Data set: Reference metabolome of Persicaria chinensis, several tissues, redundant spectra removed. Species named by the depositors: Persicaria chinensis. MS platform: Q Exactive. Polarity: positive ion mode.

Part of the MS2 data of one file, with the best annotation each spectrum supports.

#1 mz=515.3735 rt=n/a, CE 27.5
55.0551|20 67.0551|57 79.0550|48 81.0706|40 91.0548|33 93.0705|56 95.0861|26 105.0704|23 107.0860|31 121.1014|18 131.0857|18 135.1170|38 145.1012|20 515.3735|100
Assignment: The ion is C32H51O5+.
Assigned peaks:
515.3735 precursor
145.1012 C11H13+
135.1170 C10H15+
131.0857 C10H11+
121.1014 C9H13+
107.0860 C8H11+
105.0704 C8H9+
95.0861 C7H11+
93.0705 C7H9+
91.0548 C7H7+
81.0706 C6H9+
79.0550 C6H7+
67.0551 C5H7+
55.0551 C4H7+

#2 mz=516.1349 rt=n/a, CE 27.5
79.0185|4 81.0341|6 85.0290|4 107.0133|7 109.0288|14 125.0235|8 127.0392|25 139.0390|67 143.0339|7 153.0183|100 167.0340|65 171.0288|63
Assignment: C21H26NO14+; most likely C21H22O14 as [M+NH4]+. No structure assigned.
Assigned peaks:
171.0288 C7H7O5+
167.0340 C8H7O4+
153.0183 C7H5O4+
143.0339 C6H7O4+
139.0390 C7H7O3+
127.0392 C6H7O3+
125.0235 C6H5O3+
109.0288 C6H5O2+
85.0290 C4H5O2+
81.0341 C5H5O+
79.0185 C5H3O+

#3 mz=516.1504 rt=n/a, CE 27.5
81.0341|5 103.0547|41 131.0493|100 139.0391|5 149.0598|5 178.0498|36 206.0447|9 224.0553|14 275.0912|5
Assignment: The ion is C25H26NO11+.
Assigned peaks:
275.0912 C15H15O5+
224.0553 C10H10NO5+
206.0447 C10H8NO4+
178.0498 C9H8NO3+
149.0598 C9H9O2+
139.0391 C7H7O3+
131.0493 C9H7O+
103.0547 C8H7+
81.0341 C5H5O+

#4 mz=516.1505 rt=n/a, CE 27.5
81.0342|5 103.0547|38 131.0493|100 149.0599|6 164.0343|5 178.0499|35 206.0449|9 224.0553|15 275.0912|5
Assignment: The ion is C25H26NO11+.
Assigned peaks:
275.0912 C15H15O5+
224.0553 C10H10NO5+
206.0449 C10H8NO4+
178.0499 C9H8NO3+
164.0343 C8H6NO3+
149.0599 C9H9O2+
131.0493 C9H7O+
103.0547 C8H7+
81.0342 C5H5O+

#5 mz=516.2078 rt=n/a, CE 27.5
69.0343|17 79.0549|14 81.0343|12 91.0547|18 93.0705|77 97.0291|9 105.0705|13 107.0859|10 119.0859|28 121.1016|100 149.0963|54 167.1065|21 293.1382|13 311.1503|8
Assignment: C23H34NO12+; most likely C23H30O12 as [M+NH4]+. No structure assigned. Likely class: Saccharolipids.
Ranked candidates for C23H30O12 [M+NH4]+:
0.25 Eucaglobulin, CC(C)(O)C1CC=C(C(=O)OCC2OC(OC(=O)c3cc(O)c(O)c(O)c3)C(O)C(O)C2O)CC1
0.18 cypellocarpin A, CC(C)(O)C1CC=C(C(=O)OCC2OC(Oc3cc(C(=O)O)cc(O)c3O)C(O)C(O)C2O)CC1
0.13 Eucalmaidin B, CC(C)(O)C1CC=C(C(=O)OCC2OC(Oc3c(O)cc(C(=O)O)cc3O)C(O)C(O)C2O)CC1
0.44 other
Assigned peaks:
311.1503 C16H23O6+
293.1382 C16H21O5+
167.1065 C10H15O2+
149.0963 C10H13O+
121.1016 C9H13+
119.0859 C9H11+
107.0859 C8H11+
105.0705 C8H9+
97.0291 C5H5O2+
93.0705 C7H9+
91.0547 C7H7+
81.0343 C5H5O+
79.0549 C6H7+
69.0343 C4H5O+
